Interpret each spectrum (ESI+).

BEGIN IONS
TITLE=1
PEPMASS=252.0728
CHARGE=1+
56.0499 7 C3H6N+ (loss of C6H4N4O4)
60.0448 3 C2H6NO+ (loss of C7H4N4O3)
70.0655 30
72.0811 15
74.0604 13
84.0444 8 C4H6NO+ (loss of C5H4N4O3)
84.0810 26
86.0966 52
87.1000 3
104.0526 3
110.0714 60 C5H8N3+ (loss of C4H2N2O4)
120.0809 41
129.1025 14
130.0863 7
136.0618 40 C5H6N5+ (loss of C4H4O4)
136.0757 21
147.1128 3
148.0613 3
150.0582 8
156.0770 22 C6H10N3O2+ (loss of C3N2O2)
162.0776 61 C7H8N5+ (loss of C2H2O4)
188.0566 16 C8H6N5O+ (loss of CH2O2 + H2O)
192.0517 38 C7H6N5O2+ (loss of C2H4O2)
206.0669 13 C8H8N5O2+ (loss of CH2O2)
207.1244 3
234.0619 13 C9H8N5O3+ (loss of H2O)
235.1190 20
252.0730 100 C9H10N5O4+ (precursor)
END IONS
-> Ion formula C9H10N5O4+; adduct and structure open. Likely class: Carboxylic acids and derivatives. Retention 32 s.

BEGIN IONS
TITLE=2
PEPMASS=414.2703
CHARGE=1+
70.0655 100 C4H8N+
72.0811 22 C4H10N+
84.0446 8 C4H6NO+
84.0809 48 C5H10N+
86.0966 29 C5H12N+
101.1076 3
102.0550 5 C4H8NO2+
110.0715 19 C5H8N3+
116.0707 8 C5H10NO2+
127.0869 13 C6H11N2O+
129.1024 49
141.1022 8 C7H13N2O+
143.1182 3
147.1129 6 C6H15N2O2+
155.0817 20 C7H11N2O2+
156.0773 7 C6H10N3O2+
169.0975 6 C8H13N2O2+
173.0927 13 C7H13N2O3+
183.1493 5 C10H19N2O+
186.1242 5 C8H16N3O2+
187.1078 33 C8H15N2O3+
196.1446 3
197.1281 3
199.1082 6 C9H15N2O3+
215.1393 5 C10H19N2O3+ (loss of C9H17N3O2)
229.1553 17 C11H21N2O3+ (loss of C8H15N3O2)
244.1664 11 C11H22N3O3+ (loss of C8H14N2O2)
414.2734 26 C19H36N5O5+ (precursor)
END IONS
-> Likely formula C19H35N5O5 ([M+H]+, ion C19H36N5O5+). Retention 35 s.
Ranked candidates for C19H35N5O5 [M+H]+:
CC(C)CC(N)C(=O)NCC(=O)N1CCCC1C(=O)NC(CCCCN)C(=O)O (in silico), p=13%
CCC(C)C(N)C(=O)NCC(=O)N1CCCC1C(=O)NC(CCCCN)C(=O)O (in silico), p=6%
something else, p=81%

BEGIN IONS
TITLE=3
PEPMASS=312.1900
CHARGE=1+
56.0500 6 C3H6N+
70.0655 100 C4H8N+
71.0689 3
72.0812 18 C4H10N+
83.0606 3
84.0446 10 C4H6NO+
84.0810 17 C5H10N+
86.0965 20 C5H12N+
98.0602 3
101.0713 3
102.0550 3
104.0528 10
110.0713 15 C5H8N3+
116.0709 20 C5H10NO2+ (loss of C10H16N2O2)
120.0807 9 C8H10N+ (loss of C7H16N2O4)
126.0555 2
129.1026 10
136.0758 60 C8H10NO+ (loss of C7H16N2O3)
154.0976 5 C7H12N3O+ (loss of C8H14O3)
156.0776 5 C6H10N3O2+ (loss of C9H16O2)
165.0548 3
169.1337 45 C9H17N2O+ (loss of C6H9NO3)
182.0799 4
197.1288 22 C10H17N2O2+ (loss of C5H9NO2)
199.0691 27
213.1231 4
215.1396 37 C10H19N2O3+ (loss of C5H7NO)
312.1914 16 C15H26N3O4+ (precursor)
END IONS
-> Likely formula C15H25N3O4 ([M+H]+, ion C15H26N3O4+). Retention 35 s.
Ranked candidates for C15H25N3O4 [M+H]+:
Pro-Val-Pro, CC(C)C(NC(=O)C1CCCN1)C(=O)N1CCCC1C(=O)O, p=30%
Val-pro-pro, CC(C)C(N)C(=O)N1CCCC1C(=O)N1CCCC1C(=O)O, p=12%
something else, p=58%

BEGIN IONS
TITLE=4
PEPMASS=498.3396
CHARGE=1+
70.0655 85 C4H8N+
72.0811 13 C4H10N+
84.0448 2
84.0809 11 C5H10N+
86.0966 73 C5H12N+
110.0715 18 C5H8N3+
112.0872 11 C5H10N3+
115.0867 19 C5H11N2O+
116.0707 6 C5H10NO2+
129.1025 10
136.0759 4 C8H10NO+
140.0819 21 C6H10N3O+
156.0768 5 C6H10N3O2+
158.0923 16 C6H12N3O2+
175.1192 37 C6H15N4O2+
185.1038 3
199.1803 21 C11H23N2O+
212.1399 11 C10H18N3O2+
213.1237 2
223.1567 2
227.1757 5 C12H23N2O2+
230.1493 2
251.1503 3
254.1593 2
255.1452 49 C11H19N4O3+
256.1485 2
272.1718 29 C11H22N5O3+
498.3401 100 C23H44N7O5+ (precursor)
END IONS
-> Ion formula C23H44N7O5+; adduct and structure open. Retention 36 s.

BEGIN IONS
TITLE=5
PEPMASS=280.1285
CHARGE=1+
56.0500 3
70.0290 6 C3H4NO+
70.0654 51 C4H8N+
72.0810 20 C4H10N+
84.0446 6
84.0809 12 C5H10N+ (loss of C8H8N2O4)
86.0966 17 C5H12N+ (loss of C8H6N2O4)
87.0554 21 C3H7N2O+ (loss of C10H11NO3)
91.0541 11 C7H7+ (loss of C6H11N3O4)
104.0529 12
104.1071 19
110.0715 6
120.0809 100 C8H10N+ (loss of C5H8N2O4)
129.1026 12
131.0491 5 C9H7O+ (loss of C4H11N3O3)
136.0758 39
166.0865 17 C9H12NO2+ (loss of C4H6N2O2)
175.0869 38 C10H11N2O+ (loss of C3H7NO3)
177.1028 8 C10H13N2O+ (loss of C3H5NO3)
182.0598 5 C12H8NO+ (loss of CH10N2O3)
200.0709 57 C12H10NO2+ (loss of CH8N2O2)
217.0979 5 C12H13N2O2+ (loss of CH5NO2)
221.0189 20
221.0925 25 C11H13N2O3+ (loss of C2H5NO)
234.1239 5 C12H16N3O2+ (loss of CH2O2)
245.0925 5 C13H13N2O3+ (loss of H2O + NH3)
246.0765 30
263.1025 11 C13H15N2O4+ (loss of NH3)
END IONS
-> Tentative: asparaginyl-phenylalanine (C13H17N3O4, [M+H]+), NC(=O)CC(N)C(=O)NC(Cc1ccccc1)C(=O)O, or a close isomer. Retention 36 s.

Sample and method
Species: Mus musculus
Instrument: Q Exactive
Preparation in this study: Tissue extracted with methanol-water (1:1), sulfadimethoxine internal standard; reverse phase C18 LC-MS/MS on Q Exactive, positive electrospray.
Extract: methanol-water (1:1)
Material: duodenum
Method: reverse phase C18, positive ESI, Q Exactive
Data set: ABX 3D Mouse Plates 1-16
Accession: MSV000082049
